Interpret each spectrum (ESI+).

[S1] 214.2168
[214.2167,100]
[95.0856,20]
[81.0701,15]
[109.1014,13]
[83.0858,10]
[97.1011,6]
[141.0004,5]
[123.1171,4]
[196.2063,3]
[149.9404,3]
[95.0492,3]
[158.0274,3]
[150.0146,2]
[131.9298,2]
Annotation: C13H28NO+; most likely C13H27NO as [M+H]+. No structure assigned. tR 8.8 min.
Ranked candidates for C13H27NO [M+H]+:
- 0.23 2-aminotridec-4-en-1-ol, CCCCCCCCC=CCC(N)CO
- 0.13 13-aminotridecan-2-one, CC(=O)CCCCCCCCCCCN
- 0.08 11-(oxiran-2-yl)undecan-1-amine, NCCCCCCCCCCCC1CO1
- 0.56 not listed
Peak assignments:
- 214.2167 = precursor
- 196.2063 = C13H26N+ (loss of H2O)
- 109.1014 = C8H13+
- 97.1011 = C7H13+
- 95.0856 = C7H11+
- 83.0858 = C6H11+
- 81.0701 = C6H9+

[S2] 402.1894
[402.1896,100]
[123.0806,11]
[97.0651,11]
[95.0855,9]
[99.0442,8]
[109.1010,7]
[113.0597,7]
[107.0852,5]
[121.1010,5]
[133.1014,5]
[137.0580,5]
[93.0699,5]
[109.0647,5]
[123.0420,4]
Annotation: Composition C20H29NNaO6+; not identified further. This ion alone may not settle the call. tR 9.2 min.
Peak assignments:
- 402.1896 = precursor
- 137.0580 = C6H10NaO2+
- 133.1014 = C10H13+
- 123.0420 = C5H8NaO2+
- 113.0597 = C6H9O2+
- 109.1010 = C8H13+
- 109.0647 = C7H9O+
- 107.0852 = C8H11+
- 99.0442 = C5H7O2+
- 97.0651 = C6H9O+
- 95.0855 = C7H11+
- 93.0699 = C7H9+

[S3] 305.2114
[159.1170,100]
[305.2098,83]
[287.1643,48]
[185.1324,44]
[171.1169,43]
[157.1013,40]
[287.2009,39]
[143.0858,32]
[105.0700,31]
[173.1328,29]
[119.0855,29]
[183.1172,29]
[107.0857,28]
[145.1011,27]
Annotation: Composition C19H29O3+; not identified further. tR 9.3 min.
Peak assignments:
- 305.2098 = precursor
- 287.2009 = C19H27O2+ (loss of H2O)
- 185.1324 = C14H17+
- 173.1328 = C13H17+
- 171.1169 = C13H15+
- 159.1170 = C12H15+
- 157.1013 = C12H13+
- 145.1011 = C11H13+
- 143.0858 = C11H11+
- 119.0855 = C9H11+
- 107.0857 = C8H11+
- 105.0700 = C8H9+

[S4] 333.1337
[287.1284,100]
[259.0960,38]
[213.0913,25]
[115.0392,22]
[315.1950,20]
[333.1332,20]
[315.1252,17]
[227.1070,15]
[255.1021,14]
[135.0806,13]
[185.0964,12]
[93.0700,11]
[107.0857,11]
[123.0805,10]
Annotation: C18H21O6+; most likely C18H20O6 as [M+H]+. No structure assigned. tR 9.5 min.
Peak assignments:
- 333.1332 = precursor
- 287.1284 = C17H19O4+ (loss of CH2O2)
- 259.0960 = C15H15O4+ (loss of C3H6O2)
- 255.1021 = C16H15O3+ (loss of C2H6O3)
- 227.1070 = C15H15O2+
- 213.0913 = C14H13O2+
- 185.0964 = C13H13O+
- 135.0806 = C9H11O+
- 115.0392 = C5H7O3+
- 107.0857 = C8H11+
- 93.0700 = C7H9+

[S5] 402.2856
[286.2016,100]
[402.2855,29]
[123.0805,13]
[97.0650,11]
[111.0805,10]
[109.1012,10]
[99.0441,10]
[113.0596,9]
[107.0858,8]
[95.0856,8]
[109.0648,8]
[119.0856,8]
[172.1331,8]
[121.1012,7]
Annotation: Composition C21H40NO6+; not identified further. tR 9.5 min.
Peak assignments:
- 402.2855 = precursor
- 286.2016 = C15H28NO4+
- 172.1331 = C9H18NO2+
- 119.0856 = C9H11+
- 113.0596 = C6H9O2+
- 111.0805 = C7H11O+
- 109.1012 = C8H13+
- 109.0648 = C7H9O+
- 107.0858 = C8H11+
- 99.0441 = C5H7O2+
- 97.0650 = C6H9O+
- 95.0856 = C7H11+

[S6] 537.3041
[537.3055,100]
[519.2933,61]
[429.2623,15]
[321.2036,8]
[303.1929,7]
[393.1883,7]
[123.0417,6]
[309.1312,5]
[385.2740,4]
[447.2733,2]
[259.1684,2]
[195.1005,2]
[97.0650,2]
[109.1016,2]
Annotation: C27H46NaO9+; most likely C27H46O9 as [M+Na]+. No structure assigned. tR 9.7 min.
Peak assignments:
- 537.3055 = precursor
- 519.2933 = C27H44NaO8+ (loss of H2O)
- 393.1883 = C19H30NaO7+
- 385.2740 = C25H37O3+
- 321.2036 = C17H30NaO4+
- 309.1312 = C14H22NaO6+
- 303.1929 = C17H28NaO3+
- 123.0417 = C5H8NaO2+

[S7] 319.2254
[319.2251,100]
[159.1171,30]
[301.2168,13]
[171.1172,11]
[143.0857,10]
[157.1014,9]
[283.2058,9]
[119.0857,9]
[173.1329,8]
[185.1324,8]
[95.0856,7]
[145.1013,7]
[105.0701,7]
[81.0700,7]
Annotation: No annotation. tR 9.8 min.

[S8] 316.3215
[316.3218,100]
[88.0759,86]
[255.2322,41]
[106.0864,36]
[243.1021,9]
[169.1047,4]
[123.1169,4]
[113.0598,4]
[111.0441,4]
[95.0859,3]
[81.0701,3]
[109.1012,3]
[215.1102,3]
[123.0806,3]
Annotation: Composition C19H42NO2+; not identified further. tR 9.9 min.
Peak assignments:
- 316.3218 = precursor
- 123.1169 = C9H15+

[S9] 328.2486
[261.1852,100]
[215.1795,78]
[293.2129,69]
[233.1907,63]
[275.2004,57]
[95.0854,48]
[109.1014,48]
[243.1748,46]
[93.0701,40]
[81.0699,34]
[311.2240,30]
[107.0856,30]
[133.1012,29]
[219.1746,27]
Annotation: C18H34NO4+; most likely C18H30O4 as [M+NH4]+. No structure assigned. tR 9.9 min.
Peak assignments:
- 275.2004 = C18H27O2+ (loss of 2 H2O + NH3)
- 261.1852 = C17H25O2+ (loss of CH9NO2)
- 243.1748 = C17H23O+ (loss of CH11NO3)
- 233.1907 = C16H25O+ (loss of C2H9NO3)
- 219.1746 = C15H23O+
- 215.1795 = C16H23+
- 133.1012 = C10H13+
- 109.1014 = C8H13+
- 107.0856 = C8H11+
- 95.0854 = C7H11+
- 93.0701 = C7H9+
- 81.0699 = C6H9+

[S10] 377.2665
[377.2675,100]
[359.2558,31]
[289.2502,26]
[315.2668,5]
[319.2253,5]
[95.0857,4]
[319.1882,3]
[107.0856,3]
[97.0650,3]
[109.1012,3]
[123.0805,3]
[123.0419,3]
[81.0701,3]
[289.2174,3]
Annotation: C21H38NaO4+; most likely C21H38O4 as [M+Na]+. No structure assigned. tR 10.4 min.
Peak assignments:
- 377.2675 = precursor
- 359.2558 = C21H36NaO3+ (loss of H2O)
- 319.2253 = C18H32NaO3+ (loss of C3H6O)
- 319.1882 = C17H28NaO4+ (loss of C4H10)
- 315.2668 = C20H36NaO+ (loss of CH2O3)
- 289.2502 = C18H34NaO+ (loss of C3H4O3)
- 289.2174 = C19H29O2+ (loss of C2H9NaO2)
- 123.0419 = C5H8NaO2+
- 109.1012 = C8H13+
- 107.0856 = C8H11+
- 97.0650 = C6H9O+
- 95.0857 = C7H11+
- 81.0701 = C6H9+

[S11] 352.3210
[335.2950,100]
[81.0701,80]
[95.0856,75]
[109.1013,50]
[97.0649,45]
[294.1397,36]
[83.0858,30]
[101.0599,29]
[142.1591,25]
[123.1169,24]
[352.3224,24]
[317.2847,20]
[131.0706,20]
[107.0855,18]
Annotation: Composition C22H42NO2+; not identified further. tR 11.0 min.
Peak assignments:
- 352.3224 = precursor
- 335.2950 = C22H39O2+ (loss of NH3)
- 317.2847 = C22H37O+ (loss of H2O + NH3)
- 123.1169 = C9H15+
- 109.1013 = C8H13+
- 107.0855 = C8H11+
- 101.0599 = C5H9O2+
- 97.0649 = C6H9O+
- 95.0856 = C7H11+
- 83.0858 = C6H11+
- 81.0701 = C6H9+

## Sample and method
Source given for the study: environmental samples
Acquired on: Q Exactive
This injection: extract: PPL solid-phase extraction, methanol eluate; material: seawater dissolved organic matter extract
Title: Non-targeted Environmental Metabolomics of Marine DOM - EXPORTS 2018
